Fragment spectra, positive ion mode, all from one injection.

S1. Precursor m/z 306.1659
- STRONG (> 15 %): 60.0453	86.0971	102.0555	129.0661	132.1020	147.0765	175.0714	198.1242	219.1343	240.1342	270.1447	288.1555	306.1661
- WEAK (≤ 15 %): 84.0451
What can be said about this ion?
Likely formula C12H23N3O6 ([M+H]+, ion C12H24N3O6+). (p = 0.95). CE 27.5.
Assigned peaks: 60.0453 C2H6NO+ | 84.0451 C4H6NO+ | 86.0971 C5H12N+ | 102.0555 C4H8NO2+ | 129.0661 C5H9N2O2+ loss of C7H15NO4 | 132.1020 C6H14NO2+ loss of C6H10N2O4 | 147.0765 C5H11N2O3+ loss of C7H13NO3 | 175.0714 C6H11N2O4+ loss of C6H13NO2 | 198.1242 C9H16N3O2+ loss of C3H8O4 | 219.1343 C9H19N2O4+ loss of C3H5NO2 | 240.1342 C11H18N3O3+ loss of CH6O3 | 270.1447 C12H20N3O4+ loss of 2 H2O | 288.1555 C12H22N3O5+ loss of H2O | 306.1661 precursor
Ranked candidates for C12H23N3O6 [M+H]+: 49% Ser-Ser-Leu, CC(C)CC(NC(=O)C(CO)NC(=O)C(N)CO)C(=O)O | 10% Ser-Ser-Ile, CCC(C)C(NC(=O)C(CO)NC(=O)C(N)CO)C(=O)O | 41% other

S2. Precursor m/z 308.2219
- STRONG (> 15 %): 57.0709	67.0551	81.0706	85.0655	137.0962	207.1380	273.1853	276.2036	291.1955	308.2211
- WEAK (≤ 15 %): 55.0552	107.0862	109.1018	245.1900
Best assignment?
The ion is C18H30NO3+. (p = 0.98). CE 27.5.
Assigned peaks: 55.0552 C4H7+ | 57.0709 C4H9+ | 67.0551 C5H7+ | 81.0706 C6H9+ | 85.0655 C5H9O+ | 107.0862 C8H11+ | 109.1018 C8H13+ loss of C10H17NO3 | 137.0962 C9H13O+ loss of C9H17NO2 | 207.1380 C13H19O2+ loss of C5H11NO | 245.1900 C17H25O+ loss of CH5NO2 | 273.1853 C18H25O2+ loss of H2O + NH3 | 291.1955 C18H27O3+ loss of NH3 | 308.2211 precursor

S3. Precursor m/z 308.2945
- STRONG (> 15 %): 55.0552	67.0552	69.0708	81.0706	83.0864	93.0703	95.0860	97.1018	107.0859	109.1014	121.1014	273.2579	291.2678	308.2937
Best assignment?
The ion is C20H38NO+. (p = 0.99). CE 27.5.
Assigned peaks: 55.0552 C4H7+ | 67.0552 C5H7+ | 69.0708 C5H9+ | 81.0706 C6H9+ | 83.0864 C6H11+ | 93.0703 C7H9+ | 95.0860 C7H11+ | 97.1018 C7H13+ | 107.0859 C8H11+ | 109.1014 C8H13+ loss of C12H25NO | 121.1014 C9H13+ loss of C11H25NO | 273.2579 C20H33+ loss of H2O + NH3 | 291.2678 C20H35O+ loss of NH3 | 308.2937 precursor

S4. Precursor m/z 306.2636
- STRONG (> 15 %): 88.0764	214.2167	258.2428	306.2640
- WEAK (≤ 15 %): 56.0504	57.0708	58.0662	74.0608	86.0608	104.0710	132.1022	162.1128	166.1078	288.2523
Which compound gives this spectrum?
Best ion formula, uncertain: C16H36NO4+. (p = 0.89). CE 27.5.
Assigned peaks: 56.0504 C3H6N+ | 57.0708 C4H9+ | 58.0662 C3H8N+ | 74.0608 C3H8NO+ | 86.0608 C4H8NO+ | 88.0764 C4H10NO+ | 104.0710 C4H10NO2+ | 132.1022 C6H14NO2+ loss of C10H22O2 | 162.1128 C7H16NO3+ loss of C9H20O | 166.1078 C6H16NO4+ loss of C10H20 | 214.2167 C13H28NO+ loss of C3H8O3 | 258.2428 C15H32NO2+ loss of CH4O2 | 306.2640 precursor

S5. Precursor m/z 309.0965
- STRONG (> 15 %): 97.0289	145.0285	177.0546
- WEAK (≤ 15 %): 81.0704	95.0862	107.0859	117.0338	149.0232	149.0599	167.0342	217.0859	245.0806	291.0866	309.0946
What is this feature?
The ion is C15H17O7+. Class: Cinnamic acids and derivatives. (p = 0.99). CE 27.5.
Assigned peaks: 81.0704 C6H9+ | 95.0862 C7H11+ | 97.0289 C5H5O2+ | 117.0338 C8H5O+ loss of C7H12O6 | 145.0285 C9H5O2+ loss of C6H12O5 | 167.0342 C8H7O4+ loss of C7H10O3 | 177.0546 C10H9O3+ loss of C5H8O4 | 245.0806 C14H13O4+ loss of CH2O2 + H2O | 291.0866 C15H15O6+ loss of H2O | 309.0946 precursor

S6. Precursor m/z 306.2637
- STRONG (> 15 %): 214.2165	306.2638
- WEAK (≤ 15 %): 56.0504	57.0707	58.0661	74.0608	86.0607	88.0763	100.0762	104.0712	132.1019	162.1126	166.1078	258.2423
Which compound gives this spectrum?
Best ion formula, uncertain: C16H36NO4+. (p = 0.89). CE 27.5.
Assigned peaks: 56.0504 C3H6N+ | 57.0707 C4H9+ | 58.0661 C3H8N+ | 74.0608 C3H8NO+ | 86.0607 C4H8NO+ | 88.0763 C4H10NO+ | 104.0712 C4H10NO2+ | 132.1019 C6H14NO2+ loss of C10H22O2 | 162.1126 C7H16NO3+ loss of C9H20O | 166.1078 C6H16NO4+ loss of C10H20 | 214.2165 C13H28NO+ loss of C3H8O3 | 258.2423 C15H32NO2+ loss of CH4O2 | 306.2638 precursor

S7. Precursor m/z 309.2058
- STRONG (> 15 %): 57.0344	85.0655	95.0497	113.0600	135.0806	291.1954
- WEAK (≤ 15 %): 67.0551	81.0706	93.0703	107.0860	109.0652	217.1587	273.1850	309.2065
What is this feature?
The ion is C18H29O4+. (p = 0.97). CE 27.5.
Assigned peaks: 57.0344 C3H5O+ | 67.0551 C5H7+ | 81.0706 C6H9+ | 85.0655 C5H9O+ | 93.0703 C7H9+ | 95.0497 C6H7O+ | 107.0860 C8H11+ | 109.0652 C7H9O+ | 113.0600 C6H9O2+ loss of C12H20O2 | 135.0806 C9H11O+ loss of C9H18O3 | 273.1850 C18H25O2+ loss of 2 H2O | 291.1954 C18H27O3+ loss of H2O | 309.2065 precursor

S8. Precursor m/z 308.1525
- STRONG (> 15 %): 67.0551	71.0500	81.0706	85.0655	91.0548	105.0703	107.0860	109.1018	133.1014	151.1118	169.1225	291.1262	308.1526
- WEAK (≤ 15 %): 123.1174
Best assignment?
Likely formula C13H25NO5S ([M+H]+, ion C13H26NO5S+). (p = 0.98). CE 27.5.
Assigned peaks: 67.0551 C5H7+ | 71.0500 C4H7O+ | 81.0706 C6H9+ | 85.0655 C5H9O+ | 91.0548 C7H7+ | 105.0703 C8H9+ | 107.0860 C8H11+ | 109.1018 C8H13+ loss of C5H13NO5S | 123.1174 C9H15+ loss of C4H11NO5S | 133.1014 C10H13+ loss of C3H13NO5S | 151.1118 C10H15O+ loss of C3H11NO4S | 169.1225 C10H17O2+ loss of C3H9NO3S | 291.1262 C13H23O5S+ loss of NH3 | 308.1526 precursor

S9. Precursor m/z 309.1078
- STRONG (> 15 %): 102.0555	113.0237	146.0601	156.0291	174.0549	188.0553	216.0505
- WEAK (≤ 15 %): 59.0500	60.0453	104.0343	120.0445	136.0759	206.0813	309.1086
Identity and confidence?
Likely formula C14H16N2O6 ([M+H]+, ion C14H17N2O6+). (p = 0.98). CE 27.5.
Assigned peaks: 59.0500 C3H7O+ | 60.0453 C2H6NO+ | 102.0555 C4H8NO2+ | 104.0343 C3H6NO3+ | 113.0237 C5H5O3+ loss of C9H12N2O3 | 120.0445 C7H6NO+ loss of C7H11NO5 | 136.0759 C8H10NO+ loss of C6H7NO5 | 146.0601 C9H8NO+ loss of C5H9NO5 | 156.0291 C6H6NO4+ loss of C8H11NO2 | 174.0549 C10H8NO2+ loss of C4H9NO4 | 188.0553 C7H10NO5+ loss of C7H7NO | 206.0813 C11H12NO3+ loss of C3H5NO3 | 216.0505 C8H10NO6+ loss of C6H7N | 309.1086 precursor

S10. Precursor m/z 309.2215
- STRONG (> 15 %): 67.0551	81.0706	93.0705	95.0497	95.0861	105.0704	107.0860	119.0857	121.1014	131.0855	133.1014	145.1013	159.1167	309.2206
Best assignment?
The ion is C22H29O+. (p = 0.97). CE 27.5.
Assigned peaks: 67.0551 C5H7+ | 81.0706 C6H9+ | 93.0705 C7H9+ | 95.0497 C6H7O+ | 95.0861 C7H11+ | 105.0704 C8H9+ | 107.0860 C8H11+ | 119.0857 C9H11+ loss of C13H18O | 121.1014 C9H13+ loss of C13H16O | 131.0855 C10H11+ loss of C12H18O | 133.1014 C10H13+ loss of C12H16O | 145.1013 C11H13+ loss of C11H16O | 159.1167 C12H15+ loss of C10H14O | 309.2206 precursor

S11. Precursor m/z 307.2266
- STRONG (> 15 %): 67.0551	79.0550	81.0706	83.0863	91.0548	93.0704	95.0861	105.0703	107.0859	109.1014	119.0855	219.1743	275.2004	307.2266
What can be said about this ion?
The ion is C19H31O3+. (p = 1.00). CE 27.5.
Assigned peaks: 67.0551 C5H7+ | 79.0550 C6H7+ | 81.0706 C6H9+ | 83.0863 C6H11+ | 91.0548 C7H7+ | 93.0704 C7H9+ | 95.0861 C7H11+ | 105.0703 C8H9+ | 107.0859 C8H11+ | 109.1014 C8H13+ loss of C11H18O3 | 119.0855 C9H11+ loss of C10H20O3 | 219.1743 C15H23O+ loss of C4H8O2 | 275.2004 C18H27O2+ loss of CH4O | 307.2266 precursor

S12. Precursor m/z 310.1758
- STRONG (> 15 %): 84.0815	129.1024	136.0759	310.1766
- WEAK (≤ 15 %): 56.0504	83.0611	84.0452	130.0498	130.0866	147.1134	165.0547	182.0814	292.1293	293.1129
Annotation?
Likely formula C15H23N3O4 ([M+H]+, ion C15H24N3O4+). (p = 0.91). CE 27.5.
Assigned peaks: 56.0504 C3H6N+ | 83.0611 C4H7N2+ | 84.0452 C4H6NO+ | 84.0815 C5H10N+ | 129.1024 C6H13N2O+ loss of C9H11NO3 | 130.0498 C5H8NO3+ loss of C10H16N2O | 130.0866 C6H12NO2+ loss of C9H12N2O2 | 136.0759 C8H10NO+ loss of C7H14N2O3 | 147.1134 C6H15N2O2+ loss of C9H9NO2 | 165.0547 C9H9O3+ loss of C6H15N3O | 182.0814 C9H12NO3+ loss of C6H12N2O | 310.1766 precursor
Ranked candidates for C15H23N3O4 [M+H]+: 48% Pro-Pro-Pro, O=C(O)C1CCCN1C(=O)C1CCCN1C(=O)C1CCCN1 | 3% H-Lys-Tyr-OH, NCCCCC(N)C(=O)NC(Cc1ccc(O)cc1)C(=O)O | 49% other

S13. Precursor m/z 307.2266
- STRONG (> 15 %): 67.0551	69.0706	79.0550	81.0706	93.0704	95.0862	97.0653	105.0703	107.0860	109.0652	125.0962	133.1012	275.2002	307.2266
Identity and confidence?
The ion is C19H31O3+. (p = 1.00). CE 27.5.
Assigned peaks: 67.0551 C5H7+ | 69.0706 C5H9+ | 79.0550 C6H7+ | 81.0706 C6H9+ | 93.0704 C7H9+ | 95.0862 C7H11+ | 97.0653 C6H9O+ | 105.0703 C8H9+ | 107.0860 C8H11+ | 109.0652 C7H9O+ loss of C12H22O2 | 125.0962 C8H13O+ loss of C11H18O2 | 133.1012 C10H13+ loss of C9H18O3 | 275.2002 C18H27O2+ loss of CH4O | 307.2266 precursor

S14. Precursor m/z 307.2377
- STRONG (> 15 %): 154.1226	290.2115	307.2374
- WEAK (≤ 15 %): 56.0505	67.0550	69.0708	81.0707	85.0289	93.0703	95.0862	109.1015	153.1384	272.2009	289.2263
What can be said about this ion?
The ion is C18H31N2O2+. (p = 0.99). CE 27.5.
Assigned peaks: 56.0505 C3H6N+ | 67.0550 C5H7+ | 69.0708 C5H9+ | 81.0707 C6H9+ | 85.0289 C4H5O2+ | 93.0703 C7H9+ | 95.0862 C7H11+ | 109.1015 C8H13+ loss of C10H18N2O2 | 153.1384 C9H17N2+ loss of C9H14O2 | 154.1226 C9H16NO+ loss of C9H15NO | 272.2009 C18H26NO+ loss of H2O + NH3 | 290.2115 C18H28NO2+ loss of NH3 | 307.2374 precursor

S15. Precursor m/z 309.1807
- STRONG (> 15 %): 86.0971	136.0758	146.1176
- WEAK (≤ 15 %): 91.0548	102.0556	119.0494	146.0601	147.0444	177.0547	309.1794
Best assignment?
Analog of H-Tyr-Leu-OH (CC(C)CC(NC(=O)C(N)Cc1ccc(O)cc1)C(=O)O); mass difference +14.0157, +CH2. That gives C16H24N2O4 ([M+H]+). Suggests one more CH2 (methylated form or homolog). The scaffold is a hypothesis. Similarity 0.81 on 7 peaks. CE 27.5.
Assigned peaks: 86.0971 C5H12N+ | 91.0548 C7H7+ | 119.0494 C8H7O+ loss of C8H18N2O3 | 136.0758 C8H10NO+ loss of C8H15NO3 | 146.1176 C7H16NO2+ loss of C9H9NO2 | 147.0444 C9H7O2+ loss of C7H18N2O2 | 309.1794 precursor

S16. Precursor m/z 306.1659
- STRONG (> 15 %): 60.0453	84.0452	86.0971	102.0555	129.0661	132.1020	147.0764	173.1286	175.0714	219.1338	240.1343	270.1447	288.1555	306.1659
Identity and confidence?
Likely formula C12H23N3O6 ([M+H]+, ion C12H24N3O6+). (p = 0.98). CE 27.5.
Assigned peaks: 60.0453 C2H6NO+ | 84.0452 C4H6NO+ | 86.0971 C5H12N+ | 102.0555 C4H8NO2+ | 129.0661 C5H9N2O2+ loss of C7H15NO4 | 132.1020 C6H14NO2+ loss of C6H10N2O4 | 147.0764 C5H11N2O3+ loss of C7H13NO3 | 173.1286 C8H17N2O2+ loss of C4H7NO4 | 175.0714 C6H11N2O4+ loss of C6H13NO2 | 219.1338 C9H19N2O4+ loss of C3H5NO2 | 240.1343 C11H18N3O3+ loss of CH6O3 | 270.1447 C12H20N3O4+ loss of 2 H2O | 288.1555 C12H22N3O5+ loss of H2O | 306.1659 precursor
Ranked candidates for C12H23N3O6 [M+H]+: 49% Ser-Ser-Leu, CC(C)CC(NC(=O)C(CO)NC(=O)C(N)CO)C(=O)O | 10% Ser-Ser-Ile, CCC(C)C(NC(=O)C(CO)NC(=O)C(N)CO)C(=O)O | 41% other

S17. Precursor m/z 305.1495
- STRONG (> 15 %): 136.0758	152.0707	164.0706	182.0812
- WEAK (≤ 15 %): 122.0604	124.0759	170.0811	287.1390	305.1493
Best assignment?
The ion is C16H21N2O4+. (p = 1.00). CE 27.5.
Assigned peaks: 124.0759 C7H10NO+ loss of C9H11NO3 | 136.0758 C8H10NO+ loss of C8H11NO3 | 152.0707 C8H10NO2+ loss of C8H11NO2 | 164.0706 C9H10NO2+ loss of C7H11NO2 | 170.0811 C8H12NO3+ loss of C8H9NO | 182.0812 C9H12NO3+ loss of C7H9NO | 287.1390 C16H19N2O3+ loss of H2O | 305.1493 precursor

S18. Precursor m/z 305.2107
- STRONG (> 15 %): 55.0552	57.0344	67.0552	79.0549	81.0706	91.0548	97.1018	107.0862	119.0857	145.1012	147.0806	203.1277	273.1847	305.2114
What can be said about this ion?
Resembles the [M+H-H2O]+ spectrum of FA 18:3;O2 (m/z 293.2111); the precursor differs by +C. Ion formula C19H29O3+. Treat the relationship as a lead only. CE 27.5.
Assigned peaks: 55.0552 C4H7+ | 57.0344 C3H5O+ | 67.0552 C5H7+ | 79.0549 C6H7+ | 81.0706 C6H9+ | 91.0548 C7H7+ | 97.1018 C7H13+ | 107.0862 C8H11+ loss of C11H18O3 | 119.0857 C9H11+ loss of C10H18O3 | 145.1012 C11H13+ loss of C8H16O3 | 147.0806 C10H11O+ loss of C9H18O2 | 305.2114 precursor

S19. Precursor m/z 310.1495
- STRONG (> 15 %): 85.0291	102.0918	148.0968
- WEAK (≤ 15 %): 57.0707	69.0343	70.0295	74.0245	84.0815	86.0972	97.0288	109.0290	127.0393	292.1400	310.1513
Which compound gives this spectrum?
The ion is C12H24NO8+. (p = 1.00). CE 27.5.
Assigned peaks: 57.0707 C4H9+ | 69.0343 C4H5O+ | 74.0245 C2H4NO2+ | 85.0291 C4H5O2+ | 86.0972 C5H12N+ | 97.0288 C5H5O2+ | 102.0918 C5H12NO+ | 127.0393 C6H7O3+ loss of C6H17NO5 | 148.0968 C6H14NO3+ loss of C6H10O5 | 292.1400 C12H22NO7+ loss of H2O | 310.1513 precursor

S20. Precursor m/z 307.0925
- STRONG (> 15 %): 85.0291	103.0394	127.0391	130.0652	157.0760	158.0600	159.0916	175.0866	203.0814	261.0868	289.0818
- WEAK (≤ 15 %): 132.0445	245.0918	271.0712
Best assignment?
Likely formula C14H14N2O6 ([M+H]+, ion C14H15N2O6+). (p = 0.95). CE 27.5.
Assigned peaks: 85.0291 C4H5O2+ | 103.0394 C4H7O3+ | 127.0391 C6H7O3+ loss of C8H8N2O3 | 130.0652 C9H8N+ loss of C5H7NO6 | 132.0445 C8H6NO+ loss of C6H9NO5 | 157.0760 C10H9N2+ loss of C4H6O6 | 158.0600 C10H8NO+ loss of C4H7NO5 | 159.0916 C10H11N2+ loss of C4H4O6 | 175.0866 C10H11N2O+ loss of C4H4O5 | 203.0814 C11H11N2O2+ loss of C3H4O4 | 245.0918 C13H13N2O3+ loss of CH2O3 | 261.0868 C13H13N2O4+ loss of CH2O2 | 271.0712 C14H11N2O4+ loss of 2 H2O | 289.0818 C14H13N2O5+ loss of H2O

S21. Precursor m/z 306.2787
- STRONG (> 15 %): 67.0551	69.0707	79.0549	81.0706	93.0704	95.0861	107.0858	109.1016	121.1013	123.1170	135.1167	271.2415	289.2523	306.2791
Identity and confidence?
The ion is C20H36NO+. (p = 0.99). CE 27.5.
Assigned peaks: 67.0551 C5H7+ | 69.0707 C5H9+ | 79.0549 C6H7+ | 81.0706 C6H9+ | 93.0704 C7H9+ | 95.0861 C7H11+ | 107.0858 C8H11+ loss of C12H25NO | 109.1016 C8H13+ loss of C12H23NO | 121.1013 C9H13+ loss of C11H23NO | 123.1170 C9H15+ loss of C11H21NO | 135.1167 C10H15+ loss of C10H21NO | 271.2415 C20H31+ loss of H2O + NH3 | 289.2523 C20H33O+ loss of NH3 | 306.2791 precursor

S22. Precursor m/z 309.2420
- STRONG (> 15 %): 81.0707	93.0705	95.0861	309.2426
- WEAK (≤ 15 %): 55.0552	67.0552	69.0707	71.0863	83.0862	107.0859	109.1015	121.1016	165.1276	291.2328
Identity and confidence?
The ion is C19H33O3+. (p = 1.00). CE 27.5.
Assigned peaks: 55.0552 C4H7+ | 67.0552 C5H7+ | 69.0707 C5H9+ | 71.0863 C5H11+ | 81.0707 C6H9+ | 83.0862 C6H11+ | 93.0705 C7H9+ | 95.0861 C7H11+ | 107.0859 C8H11+ | 109.1015 C8H13+ | 121.1016 C9H13+ loss of C10H20O3 | 165.1276 C11H17O+ loss of C8H16O2 | 291.2328 C19H31O2+ loss of H2O | 309.2426 precursor

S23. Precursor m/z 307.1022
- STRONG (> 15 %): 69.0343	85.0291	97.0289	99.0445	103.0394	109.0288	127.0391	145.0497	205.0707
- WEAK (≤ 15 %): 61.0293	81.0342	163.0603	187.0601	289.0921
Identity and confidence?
The ion is C12H19O9+. (p = 1.00). CE 27.5.
Assigned peaks: 61.0293 C2H5O2+ | 69.0343 C4H5O+ | 81.0342 C5H5O+ | 85.0291 C4H5O2+ | 97.0289 C5H5O2+ | 99.0445 C5H7O2+ | 103.0394 C4H7O3+ | 109.0288 C6H5O2+ loss of C6H14O7 | 127.0391 C6H7O3+ loss of C6H12O6 | 145.0497 C6H9O4+ loss of C6H10O5 | 163.0603 C6H11O5+ loss of C6H8O4 | 205.0707 C8H13O6+ loss of C4H6O3

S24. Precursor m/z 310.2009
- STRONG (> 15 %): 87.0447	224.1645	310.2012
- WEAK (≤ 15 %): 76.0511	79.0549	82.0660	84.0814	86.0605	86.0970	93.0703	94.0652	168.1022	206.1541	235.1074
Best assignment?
The ion is C17H28NO4+. (p = 0.99). CE 27.5.
Assigned peaks: 79.0549 C6H7+ | 82.0660 C5H8N+ | 84.0814 C5H10N+ | 86.0605 C4H8NO+ | 86.0970 C5H12N+ | 87.0447 C4H7O2+ | 93.0703 C7H9+ | 94.0652 C6H8N+ | 168.1022 C9H14NO2+ loss of C8H14O2 | 206.1541 C13H20NO+ loss of C4H8O3 | 224.1645 C13H22NO2+ loss of C4H6O2 | 310.2012 precursor

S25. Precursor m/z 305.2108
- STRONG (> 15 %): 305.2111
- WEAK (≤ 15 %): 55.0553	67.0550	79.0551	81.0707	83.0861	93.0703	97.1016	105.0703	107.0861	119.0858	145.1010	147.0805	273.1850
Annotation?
The ion is C19H29O3+. (p = 1.00). CE 27.5.
Assigned peaks: 55.0553 C4H7+ | 67.0550 C5H7+ | 79.0551 C6H7+ | 81.0707 C6H9+ | 83.0861 C6H11+ | 93.0703 C7H9+ | 97.1016 C7H13+ | 105.0703 C8H9+ | 107.0861 C8H11+ loss of C11H18O3 | 119.0858 C9H11+ loss of C10H18O3 | 145.1010 C11H13+ loss of C8H16O3 | 147.0805 C10H11O+ loss of C9H18O2 | 273.1850 C18H25O2+ loss of CH4O | 305.2111 precursor

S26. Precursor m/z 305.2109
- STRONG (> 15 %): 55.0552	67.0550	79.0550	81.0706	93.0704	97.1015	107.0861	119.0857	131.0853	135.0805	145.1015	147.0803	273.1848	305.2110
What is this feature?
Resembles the [M+H-H2O]+ spectrum of FA 18:3;O2 (m/z 293.2111); the precursor differs by +C. That gives C19H29O3+. Treat the relationship as a lead only. CE 27.5.
Assigned peaks: 55.0552 C4H7+ | 67.0550 C5H7+ | 79.0550 C6H7+ | 81.0706 C6H9+ | 93.0704 C7H9+ | 97.1015 C7H13+ | 107.0861 C8H11+ loss of C11H18O3 | 119.0857 C9H11+ loss of C10H18O3 | 131.0853 C10H11+ loss of C9H18O3 | 135.0805 C9H11O+ loss of C10H18O2 | 145.1015 C11H13+ loss of C8H16O3 | 147.0803 C10H11O+ loss of C9H18O2 | 305.2110 precursor

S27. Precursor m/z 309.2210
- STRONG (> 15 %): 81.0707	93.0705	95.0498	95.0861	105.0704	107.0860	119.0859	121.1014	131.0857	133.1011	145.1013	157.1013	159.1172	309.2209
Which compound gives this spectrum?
The ion is C22H29O+. (p = 0.97). CE 27.5.
Assigned peaks: 81.0707 C6H9+ | 93.0705 C7H9+ | 95.0498 C6H7O+ | 95.0861 C7H11+ | 105.0704 C8H9+ | 107.0860 C8H11+ | 119.0859 C9H11+ loss of C13H18O | 121.1014 C9H13+ loss of C13H16O | 131.0857 C10H11+ loss of C12H18O | 133.1011 C10H13+ loss of C12H16O | 145.1013 C11H13+ loss of C11H16O | 157.1013 C12H13+ loss of C10H16O | 159.1172 C12H15+ loss of C10H14O | 309.2209 precursor
Ranked candidates: 19% CC(C=CC=C(C)C=CC1C(C)=CC(O)CC1(C)C)=CC=CC=O as [M+H-H2O]+ | 11% CC(C=CC=C(C)C=CC=CC1=C(C)C=CCC1(C)C)=CC=O as [M+H]+ | 4% 2,6,11,15-tetramethyloctadeca-2,4,6,8,10,12,14,16-octaenal, CC=CC(C)=CC=CC(C)=CC=CC=C(C)C=CC=C(C)C=O as [M+H]+ | 66% other

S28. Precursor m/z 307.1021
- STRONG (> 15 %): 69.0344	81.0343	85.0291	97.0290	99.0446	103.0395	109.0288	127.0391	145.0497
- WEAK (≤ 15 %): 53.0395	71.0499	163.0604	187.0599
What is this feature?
The ion is C12H19O9+. (p = 1.00). CE 27.5.
Assigned peaks: 53.0395 C4H5+ | 69.0344 C4H5O+ | 71.0499 C4H7O+ | 81.0343 C5H5O+ | 85.0291 C4H5O2+ | 97.0290 C5H5O2+ | 99.0446 C5H7O2+ | 103.0395 C4H7O3+ | 109.0288 C6H5O2+ loss of C6H14O7 | 127.0391 C6H7O3+ loss of C6H12O6 | 145.0497 C6H9O4+ loss of C6H10O5 | 163.0604 C6H11O5+ loss of C6H8O4 | 187.0599 C8H11O5+ loss of C4H8O4

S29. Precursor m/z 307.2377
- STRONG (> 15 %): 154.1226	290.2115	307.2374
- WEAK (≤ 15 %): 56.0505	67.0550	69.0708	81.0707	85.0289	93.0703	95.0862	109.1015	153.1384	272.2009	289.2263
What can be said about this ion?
The ion is C18H31N2O2+. (p = 0.99). CE 27.5.
Assigned peaks: 56.0505 C3H6N+ | 67.0550 C5H7+ | 69.0708 C5H9+ | 81.0707 C6H9+ | 85.0289 C4H5O2+ | 93.0703 C7H9+ | 95.0862 C7H11+ | 109.1015 C8H13+ loss of C10H18N2O2 | 153.1384 C9H17N2+ loss of C9H14O2 | 154.1226 C9H16NO+ loss of C9H15NO | 272.2009 C18H26NO+ loss of H2O + NH3 | 290.2115 C18H28NO2+ loss of NH3 | 307.2374 precursor

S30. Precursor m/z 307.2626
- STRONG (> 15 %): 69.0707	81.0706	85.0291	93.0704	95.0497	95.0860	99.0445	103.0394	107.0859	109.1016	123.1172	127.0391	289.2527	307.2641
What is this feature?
The ion is best explained as C20H35O2+. CE 27.5.
Assigned peaks: 69.0707 C5H9+ | 81.0706 C6H9+ | 85.0291 C4H5O2+ | 93.0704 C7H9+ | 95.0497 C6H7O+ | 95.0860 C7H11+ | 99.0445 C5H7O2+ | 107.0859 C8H11+ | 109.1016 C8H13+ loss of C12H22O2 | 123.1172 C9H15+ loss of C11H20O2 | 289.2527 C20H33O+ loss of H2O | 307.2641 precursor

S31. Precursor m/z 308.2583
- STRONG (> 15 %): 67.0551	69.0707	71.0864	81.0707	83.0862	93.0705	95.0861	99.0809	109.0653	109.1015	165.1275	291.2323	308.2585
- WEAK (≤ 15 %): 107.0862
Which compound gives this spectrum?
The ion is C19H34NO2+. (p = 0.97). CE 27.5.
Assigned peaks: 67.0551 C5H7+ | 69.0707 C5H9+ | 71.0864 C5H11+ | 81.0707 C6H9+ | 83.0862 C6H11+ | 93.0705 C7H9+ | 95.0861 C7H11+ | 99.0809 C6H11O+ | 107.0862 C8H11+ | 109.0653 C7H9O+ loss of C12H25NO | 109.1015 C8H13+ loss of C11H21NO2 | 165.1275 C11H17O+ loss of C8H17NO | 291.2323 C19H31O2+ loss of NH3 | 308.2585 precursor

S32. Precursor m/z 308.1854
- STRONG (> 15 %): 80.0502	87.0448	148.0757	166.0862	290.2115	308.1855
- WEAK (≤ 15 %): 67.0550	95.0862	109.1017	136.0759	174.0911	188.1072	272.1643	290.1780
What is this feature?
The ion is C17H26NO4+. (p = 0.98). CE 27.5.
Assigned peaks: 80.0502 C5H6N+ | 87.0448 C4H7O2+ | 95.0862 C7H11+ | 136.0759 C8H10NO+ loss of C9H16O3 | 148.0757 C9H10NO+ loss of C8H16O3 | 166.0862 C9H12NO2+ loss of C8H14O2 | 174.0911 C11H12NO+ loss of C6H14O3 | 188.1072 C12H14NO+ loss of C5H12O3 | 272.1643 C17H22NO2+ loss of 2 H2O | 308.1855 precursor

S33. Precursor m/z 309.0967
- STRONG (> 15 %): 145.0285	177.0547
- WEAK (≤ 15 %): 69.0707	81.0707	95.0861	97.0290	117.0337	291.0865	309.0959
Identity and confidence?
The ion is C15H17O7+. Class: Cinnamic acids and derivatives. (p = 0.99). CE 27.5.
Assigned peaks: 69.0707 C5H9+ | 81.0707 C6H9+ | 97.0290 C5H5O2+ | 145.0285 C9H5O2+ loss of C6H12O5 | 177.0547 C10H9O3+ loss of C5H8O4 | 291.0865 C15H15O6+ loss of H2O | 309.0959 precursor

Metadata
Study organism: Astragalus membranaceus
MS platform: Q Exactive
Title: Reference metabolome of Astragalus membranaceus, several tissues, redundant spectra removed
